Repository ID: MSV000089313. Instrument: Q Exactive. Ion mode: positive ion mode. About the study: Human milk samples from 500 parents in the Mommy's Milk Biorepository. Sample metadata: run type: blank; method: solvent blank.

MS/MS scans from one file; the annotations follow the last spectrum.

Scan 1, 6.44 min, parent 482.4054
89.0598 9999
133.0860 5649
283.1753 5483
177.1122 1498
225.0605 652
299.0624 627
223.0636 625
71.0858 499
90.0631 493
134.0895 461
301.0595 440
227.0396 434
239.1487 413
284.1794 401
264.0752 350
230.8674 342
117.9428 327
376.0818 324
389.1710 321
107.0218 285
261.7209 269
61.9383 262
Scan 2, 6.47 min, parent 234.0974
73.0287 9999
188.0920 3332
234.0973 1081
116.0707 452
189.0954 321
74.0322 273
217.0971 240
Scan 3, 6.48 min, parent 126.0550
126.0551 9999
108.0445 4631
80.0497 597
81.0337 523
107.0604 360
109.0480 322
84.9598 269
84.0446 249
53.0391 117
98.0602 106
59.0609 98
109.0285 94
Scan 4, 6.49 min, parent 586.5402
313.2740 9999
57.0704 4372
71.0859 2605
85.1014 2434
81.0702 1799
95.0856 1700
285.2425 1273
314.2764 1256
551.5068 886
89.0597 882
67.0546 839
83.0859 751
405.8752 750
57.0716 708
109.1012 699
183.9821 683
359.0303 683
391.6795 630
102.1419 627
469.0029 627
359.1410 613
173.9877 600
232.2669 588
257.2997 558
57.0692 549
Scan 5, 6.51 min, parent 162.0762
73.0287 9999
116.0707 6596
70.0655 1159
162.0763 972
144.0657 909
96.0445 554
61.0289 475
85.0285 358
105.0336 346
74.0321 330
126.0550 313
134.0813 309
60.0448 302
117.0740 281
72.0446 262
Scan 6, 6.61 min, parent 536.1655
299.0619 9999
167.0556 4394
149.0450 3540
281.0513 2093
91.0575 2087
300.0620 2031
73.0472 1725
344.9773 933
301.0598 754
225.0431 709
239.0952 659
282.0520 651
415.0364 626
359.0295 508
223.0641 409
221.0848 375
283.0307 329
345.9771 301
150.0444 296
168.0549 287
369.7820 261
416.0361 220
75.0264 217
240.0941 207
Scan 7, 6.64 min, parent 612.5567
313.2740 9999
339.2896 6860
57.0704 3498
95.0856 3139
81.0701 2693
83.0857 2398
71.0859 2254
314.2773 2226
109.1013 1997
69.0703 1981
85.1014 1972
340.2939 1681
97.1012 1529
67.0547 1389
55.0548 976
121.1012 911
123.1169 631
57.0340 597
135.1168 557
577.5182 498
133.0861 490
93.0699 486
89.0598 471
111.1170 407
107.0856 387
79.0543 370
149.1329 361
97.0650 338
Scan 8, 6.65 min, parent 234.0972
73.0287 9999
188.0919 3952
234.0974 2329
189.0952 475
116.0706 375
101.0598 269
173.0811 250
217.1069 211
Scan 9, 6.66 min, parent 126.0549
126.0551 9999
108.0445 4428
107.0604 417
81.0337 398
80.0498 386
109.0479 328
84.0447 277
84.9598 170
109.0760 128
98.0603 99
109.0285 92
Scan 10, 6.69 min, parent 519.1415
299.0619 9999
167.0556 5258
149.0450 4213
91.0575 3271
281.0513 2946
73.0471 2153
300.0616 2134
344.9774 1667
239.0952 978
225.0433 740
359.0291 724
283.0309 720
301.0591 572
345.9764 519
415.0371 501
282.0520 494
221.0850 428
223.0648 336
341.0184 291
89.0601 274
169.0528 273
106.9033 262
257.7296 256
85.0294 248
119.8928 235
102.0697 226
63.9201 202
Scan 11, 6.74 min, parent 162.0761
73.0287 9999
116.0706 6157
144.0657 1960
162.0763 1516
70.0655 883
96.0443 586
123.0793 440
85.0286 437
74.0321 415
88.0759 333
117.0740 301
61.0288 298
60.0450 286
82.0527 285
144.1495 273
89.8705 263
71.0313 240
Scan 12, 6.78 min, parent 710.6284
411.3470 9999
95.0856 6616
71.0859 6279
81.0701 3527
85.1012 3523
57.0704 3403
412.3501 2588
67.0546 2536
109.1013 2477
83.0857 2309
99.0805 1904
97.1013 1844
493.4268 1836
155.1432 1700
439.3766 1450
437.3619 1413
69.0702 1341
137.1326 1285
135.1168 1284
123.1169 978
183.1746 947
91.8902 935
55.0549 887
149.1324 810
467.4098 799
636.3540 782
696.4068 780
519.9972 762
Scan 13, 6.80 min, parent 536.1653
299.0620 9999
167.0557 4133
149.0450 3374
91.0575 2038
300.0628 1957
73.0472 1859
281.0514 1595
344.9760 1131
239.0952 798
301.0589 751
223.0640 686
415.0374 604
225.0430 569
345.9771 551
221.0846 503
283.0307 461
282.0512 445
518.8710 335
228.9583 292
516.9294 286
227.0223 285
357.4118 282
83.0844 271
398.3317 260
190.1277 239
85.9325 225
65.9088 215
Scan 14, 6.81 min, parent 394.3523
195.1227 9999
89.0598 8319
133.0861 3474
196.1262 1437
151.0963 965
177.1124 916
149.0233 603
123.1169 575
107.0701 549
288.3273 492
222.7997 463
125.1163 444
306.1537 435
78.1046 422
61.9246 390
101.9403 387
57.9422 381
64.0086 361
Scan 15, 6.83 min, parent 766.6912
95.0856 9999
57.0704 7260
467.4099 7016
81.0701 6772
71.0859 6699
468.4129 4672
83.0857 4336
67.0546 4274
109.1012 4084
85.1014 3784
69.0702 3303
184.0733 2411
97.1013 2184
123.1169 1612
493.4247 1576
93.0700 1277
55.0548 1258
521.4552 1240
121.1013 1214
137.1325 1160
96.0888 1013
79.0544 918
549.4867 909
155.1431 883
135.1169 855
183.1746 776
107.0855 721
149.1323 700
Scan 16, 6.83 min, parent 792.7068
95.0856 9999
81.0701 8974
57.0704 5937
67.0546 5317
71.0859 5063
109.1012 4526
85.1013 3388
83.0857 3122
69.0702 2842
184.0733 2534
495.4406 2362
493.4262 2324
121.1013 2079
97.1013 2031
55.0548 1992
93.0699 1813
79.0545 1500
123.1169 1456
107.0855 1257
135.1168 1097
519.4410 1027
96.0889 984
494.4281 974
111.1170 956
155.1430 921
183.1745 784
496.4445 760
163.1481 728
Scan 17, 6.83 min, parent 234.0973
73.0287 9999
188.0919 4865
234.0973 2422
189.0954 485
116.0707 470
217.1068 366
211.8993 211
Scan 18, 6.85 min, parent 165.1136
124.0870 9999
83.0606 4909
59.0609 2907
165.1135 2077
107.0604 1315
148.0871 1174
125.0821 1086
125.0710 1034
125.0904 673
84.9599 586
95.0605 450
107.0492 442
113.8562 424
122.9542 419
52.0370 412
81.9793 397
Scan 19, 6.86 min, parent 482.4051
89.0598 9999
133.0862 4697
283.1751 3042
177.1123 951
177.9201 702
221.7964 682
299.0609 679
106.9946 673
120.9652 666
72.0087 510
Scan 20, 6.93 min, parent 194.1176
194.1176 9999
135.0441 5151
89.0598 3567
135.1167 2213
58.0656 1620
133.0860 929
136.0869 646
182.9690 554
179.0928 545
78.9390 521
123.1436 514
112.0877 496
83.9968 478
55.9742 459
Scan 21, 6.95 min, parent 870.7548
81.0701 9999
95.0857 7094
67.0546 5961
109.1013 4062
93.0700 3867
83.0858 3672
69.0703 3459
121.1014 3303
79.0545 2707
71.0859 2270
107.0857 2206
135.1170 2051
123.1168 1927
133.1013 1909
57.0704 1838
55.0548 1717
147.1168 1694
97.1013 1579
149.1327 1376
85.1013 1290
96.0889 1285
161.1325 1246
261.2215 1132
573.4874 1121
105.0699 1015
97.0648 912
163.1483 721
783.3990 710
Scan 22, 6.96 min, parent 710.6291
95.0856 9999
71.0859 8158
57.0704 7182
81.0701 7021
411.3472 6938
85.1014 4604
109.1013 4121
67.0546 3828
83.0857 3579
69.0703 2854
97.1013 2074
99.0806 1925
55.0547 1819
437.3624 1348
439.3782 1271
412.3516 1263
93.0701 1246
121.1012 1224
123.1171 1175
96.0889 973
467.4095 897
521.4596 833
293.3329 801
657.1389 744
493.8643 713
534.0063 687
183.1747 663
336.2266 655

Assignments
1 (482.4054): C25H56NO7+; most likely C25H52O7 as [M+NH4]+. No structure assigned. Likely class: Organooxygen compounds.
Fragment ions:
71.0858 = C5H11+
239.1487 = C10H23O6+
283.1753 = C12H27O7+ (C13H29N lost)
Possible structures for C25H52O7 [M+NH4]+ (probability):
0.28 CCCCCCCCCCCCCOCCOCCOCCOCCOCCOCCO
0.06 CCCCCCCCCCCC(C)OCCOCCOCCOCCOCCOCCO (in silico)
0.66 none of these
2 (234.0974): Ion formula C9H16NO6+; adduct and structure open. Likely class: Carboxylic acids and derivatives.
Fragment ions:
73.0287 = C3H5O2+ (C6H11NO4 lost)
116.0707 = C5H10NO2+ (C4H6O4 lost)
188.0920 = C8H14NO4+ (CH2O2 lost)
234.0973 = C9H16NO6+ precursor
Possible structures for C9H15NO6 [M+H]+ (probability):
0.42 2-[bis(2-formyloxyethyl)amino]ethyl formate, O=COCCN(CCOC=O)CCOC=O
0.05 3-[bis(2-formyloxyethyl)amino]propanoic acid, O=COCCN(CCOC=O)CCC(=O)O
0.04 3-[bis(2-carboxyethyl)amino]propanoic acid, O=C(O)CCN(CCC(=O)O)CCC(=O)O
0.49 none of these
3 (126.0550): Ion formula C6H8NO2+; adduct and structure open. Likely class: Phenols.
Fragment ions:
80.0497 = C5H6N+ (CH2O2 lost)
81.0337 = C5H5O+ (CH3NO lost)
84.0446 = C4H6NO+ (C2H2O lost)
108.0445 = C6H6NO+ (H2O lost)
126.0551 = C6H8NO2+ precursor
4 (586.5402): DG 16:0_16:0, C35H68O5, [M+NH4]+; diacylglycerol by its class-specific fragments.
Fragment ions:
57.0692 = C4H9+
57.0704 = C4H9+
67.0546 = C5H7+
71.0859 = C5H11+
81.0702 = C6H9+
83.0859 = C6H11+
85.1014 = C6H13+
95.0856 = C7H11+
109.1012 = C8H13+
285.2425 = C17H33O3+
313.2740 = C19H37O3+
551.5068 = C35H67O4+ (H2O + NH3 lost)
5 (162.0762): Ion formula C6H12NO4+; adduct and structure open. Likely class: Carboxylic acids and derivatives.
Fragment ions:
61.0289 = C2H5O2+ (C4H7NO2 lost)
70.0655 = C4H8N+ (C2H4O4 lost)
73.0287 = C3H5O2+ (C3H7NO2 lost)
96.0445 = C5H6NO+ (CH6O3 lost)
116.0707 = C5H10NO2+ (CH2O2 lost)
144.0657 = C6H10NO3+ (H2O lost)
162.0763 = C6H12NO4+ precursor
6 (536.1655): No confident match or formula.
7 (612.5567): DG 16:0_18:1, C37H70O5, [M+NH4]+; diacylglycerol by its class-specific fragments.
Fragment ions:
55.0548 = C4H7+
57.0340 = C3H5O+
57.0704 = C4H9+
67.0547 = C5H7+
69.0703 = C5H9+
71.0859 = C5H11+
81.0701 = C6H9+
83.0857 = C6H11+
85.1014 = C6H13+
93.0699 = C7H9+
95.0856 = C7H11+
97.1012 = C7H13+
109.1013 = C8H13+
111.1170 = C8H15+
121.1012 = C9H13+
123.1169 = C9H15+
135.1168 = C10H15+
313.2740 = C19H37O3+
339.2896 = C21H39O3+
577.5182 = C37H69O4+ (H2O + NH3 lost)
8 (234.0972): Ion formula C9H16NO6+; adduct and structure open. Likely class: Carboxylic acids and derivatives.
Fragment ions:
73.0287 = C3H5O2+ (C6H11NO4 lost)
188.0919 = C8H14NO4+ (CH2O2 lost)
234.0974 = C9H16NO6+ precursor
Possible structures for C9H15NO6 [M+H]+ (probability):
0.42 2-[bis(2-formyloxyethyl)amino]ethyl formate, O=COCCN(CCOC=O)CCOC=O
0.05 3-[bis(2-formyloxyethyl)amino]propanoic acid, O=COCCN(CCOC=O)CCC(=O)O
0.04 3-[bis(2-carboxyethyl)amino]propanoic acid, O=C(O)CCN(CCC(=O)O)CCC(=O)O
0.49 none of these
9 (126.0549): Ion formula C6H8NO2+; adduct and structure open. Likely class: Phenols.
Fragment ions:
80.0498 = C5H6N+ (CH2O2 lost)
81.0337 = C5H5O+ (CH3NO lost)
84.0447 = C4H6NO+ (C2H2O lost)
108.0445 = C6H6NO+ (H2O lost)
126.0551 = C6H8NO2+ precursor
10 (519.1415): No confident match or formula.
11 (162.0761): Ion formula C6H12NO4+; adduct and structure open. Likely class: Carboxylic acids and derivatives.
Fragment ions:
70.0655 = C4H8N+ (C2H4O4 lost)
73.0287 = C3H5O2+ (C3H7NO2 lost)
85.0286 = C4H5O2+ (C2H7NO2 lost)
96.0443 = C5H6NO+ (CH6O3 lost)
116.0706 = C5H10NO2+ (CH2O2 lost)
144.0657 = C6H10NO3+ (H2O lost)
162.0763 = C6H12NO4+ precursor
12 (710.6284): C43H84NO6+; most likely C43H80O6 as [M+NH4]+. No structure assigned. Likely class: Glycerolipids.
Fragment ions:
55.0549 = C4H7+
57.0704 = C4H9+
67.0546 = C5H7+
69.0702 = C5H9+
71.0859 = C5H11+
81.0701 = C6H9+
83.0857 = C6H11+
85.1012 = C6H13+
95.0856 = C7H11+
97.1013 = C7H13+
99.0805 = C6H11O+
109.1013 = C8H13+
123.1169 = C9H15+
135.1168 = C10H15+
137.1326 = C10H17+
149.1324 = C11H17+
155.1432 = C10H19O+
183.1746 = C12H23O+
411.3470 = C25H47O4+
437.3619 = C27H49O4+
439.3766 = C27H51O4+
467.4098 = C29H55O4+
493.4268 = C31H57O4+
13 (536.1653): Unassigned.
14 (394.3523): C21H48NO5+; most likely C21H44O5 as [M+NH4]+. No structure assigned. Likely class: Organooxygen compounds.
Fragment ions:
107.0701 = C4H11O3+
123.1169 = C9H15+
151.0963 = C6H15O4+
195.1227 = C8H19O5+ (C13H29N lost)
Possible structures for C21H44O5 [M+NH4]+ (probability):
0.13 2-[2-[2-(2-tridecoxyethoxy)ethoxy]ethoxy]ethanol, CCCCCCCCCCCCCOCCOCCOCCOCCO
0.06 2-[2-[2-(2-tridecan-7-yloxyethoxy)ethoxy]ethoxy]ethanol, CCCCCCC(CCCCCC)OCCOCCOCCOCCO
0.04 CCCCCCCCCCCC(C)OCCOCCOCCOCCO (in silico)
0.77 none of these
15 (766.6912): Level 3: TG 44:1 | C47H88O6 | [M+NH4]+.
Fragment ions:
55.0548 = C4H7+
57.0704 = C4H9+
67.0546 = C5H7+
69.0702 = C5H9+
71.0859 = C5H11+
79.0544 = C6H7+
81.0701 = C6H9+
83.0857 = C6H11+
85.1014 = C6H13+
93.0700 = C7H9+
95.0856 = C7H11+
97.1013 = C7H13+
107.0855 = C8H11+
109.1012 = C8H13+
121.1013 = C9H13+
123.1169 = C9H15+
135.1169 = C10H15+
137.1325 = C10H17+
149.1323 = C11H17+
155.1431 = C10H19O+
183.1746 = C12H23O+
467.4099 = C29H55O4+
493.4247 = C31H57O4+
521.4552 = C33H61O4+
549.4867 = C35H65O4+
16 (792.7068): Lipid: TG 46:2 (C49H90O6, [M+NH4]+).
Fragment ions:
55.0548 = C4H7+
57.0704 = C4H9+
67.0546 = C5H7+
69.0702 = C5H9+
71.0859 = C5H11+
79.0545 = C6H7+
81.0701 = C6H9+
83.0857 = C6H11+
85.1013 = C6H13+
93.0699 = C7H9+
95.0856 = C7H11+
97.1013 = C7H13+
107.0855 = C8H11+
109.1012 = C8H13+
111.1170 = C8H15+
121.1013 = C9H13+
123.1169 = C9H15+
135.1168 = C10H15+
155.1430 = C10H19O+
163.1481 = C12H19+
183.1745 = C12H23O+
493.4262 = C31H57O4+
495.4406 = C31H59O4+
519.4410 = C33H59O4+
17 (234.0973): Ion formula C9H16NO6+; adduct and structure open. Likely class: Carboxylic acids and derivatives.
Fragment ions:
73.0287 = C3H5O2+ (C6H11NO4 lost)
116.0707 = C5H10NO2+ (C4H6O4 lost)
188.0919 = C8H14NO4+ (CH2O2 lost)
234.0973 = C9H16NO6+ precursor
Possible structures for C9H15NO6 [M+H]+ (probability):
0.42 2-[bis(2-formyloxyethyl)amino]ethyl formate, O=COCCN(CCOC=O)CCOC=O
0.05 3-[bis(2-formyloxyethyl)amino]propanoic acid, O=COCCN(CCOC=O)CCC(=O)O
0.04 3-[bis(2-carboxyethyl)amino]propanoic acid, O=C(O)CCN(CCC(=O)O)CCC(=O)O
0.49 none of these
18 (165.1136): Ion formula C8H13N4+; adduct and structure open.
Fragment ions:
59.0609 = C2H7N2+ (C6H6N2 lost)
83.0606 = C4H7N2+ (C4H6N2 lost)
95.0605 = C5H7N2+ (C3H6N2 lost)
107.0604 = C6H7N2+ (C2H6N2 lost)
124.0870 = C6H10N3+ (C2H3N lost)
125.0821 = C5H9N4+ (C3H4 lost)
148.0871 = C8H10N3+ (NH3 lost)
165.1135 = C8H13N4+ precursor
19 (482.4051): C25H56NO7+; most likely C25H52O7 as [M+NH4]+. No structure assigned. Likely class: Organooxygen compounds.
Fragment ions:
283.1751 = C12H27O7+ (C13H29N lost)
Possible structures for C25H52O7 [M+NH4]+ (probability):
0.28 CCCCCCCCCCCCCOCCOCCOCCOCCOCCOCCO
0.06 CCCCCCCCCCCC(C)OCCOCCOCCOCCOCCOCCO (in silico)
0.66 none of these
20 (194.1176): Ion formula C11H16NO2+; adduct and structure open.
Fragment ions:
58.0656 = C3H8N+ (C8H8O2 lost)
135.0441 = C8H7O2+ (C3H9N lost)
135.1167 = C10H15+ (CHNO2 lost)
194.1176 = C11H16NO2+ precursor
Possible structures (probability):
0.22 (3-carboxyphenyl)methyl-trimethylazanium, C[N+](C)(C)Cc1cccc(C(=O)O)c1 as [M]+
0.17 (4-carboxyphenyl)methyl-trimethylazanium, C[N+](C)(C)Cc1ccc(C(=O)O)cc1 as [M]+
0.11 1,3-Benzodioxolylbutanamine, CCC(N)Cc1ccc2c(c1)OCO2 as [M+H]+
0.03 C[N+](C)(C)CC(=O)c1ccc(O)cc1 as [M]+ (in silico)
0.47 none of these
21 (870.7548): C55H100NO6+; most likely C55H96O6 as [M+NH4]+. No structure assigned. Likely class: Glycerolipids.
Fragment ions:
55.0548 = C4H7+
57.0704 = C4H9+
67.0546 = C5H7+
69.0703 = C5H9+
71.0859 = C5H11+
79.0545 = C6H7+
81.0701 = C6H9+
83.0858 = C6H11+
85.1013 = C6H13+
93.0700 = C7H9+
95.0857 = C7H11+
97.0648 = C6H9O+
97.1013 = C7H13+
105.0699 = C8H9+
107.0857 = C8H11+
109.1013 = C8H13+
121.1014 = C9H13+
123.1168 = C9H15+
133.1013 = C10H13+
135.1170 = C10H15+
147.1168 = C11H15+
149.1327 = C11H17+
161.1325 = C12H17+
163.1483 = C12H19+
261.2215 = C18H29O+
573.4874 = C37H65O4+
22 (710.6291): C43H84NO6+; most likely C43H80O6 as [M+NH4]+. No structure assigned. Likely class: Glycerolipids.
Fragment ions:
55.0547 = C4H7+
57.0704 = C4H9+
67.0546 = C5H7+
69.0703 = C5H9+
71.0859 = C5H11+
81.0701 = C6H9+
83.0857 = C6H11+
85.1014 = C6H13+
93.0701 = C7H9+
95.0856 = C7H11+
97.1013 = C7H13+
99.0806 = C6H11O+
109.1013 = C8H13+
121.1012 = C9H13+
123.1171 = C9H15+
183.1747 = C12H23O+
411.3472 = C25H47O4+
437.3624 = C27H49O4+
439.3782 = C27H51O4+
467.4095 = C29H55O4+
521.4596 = C33H61O4+ (C10H23NO2 lost)
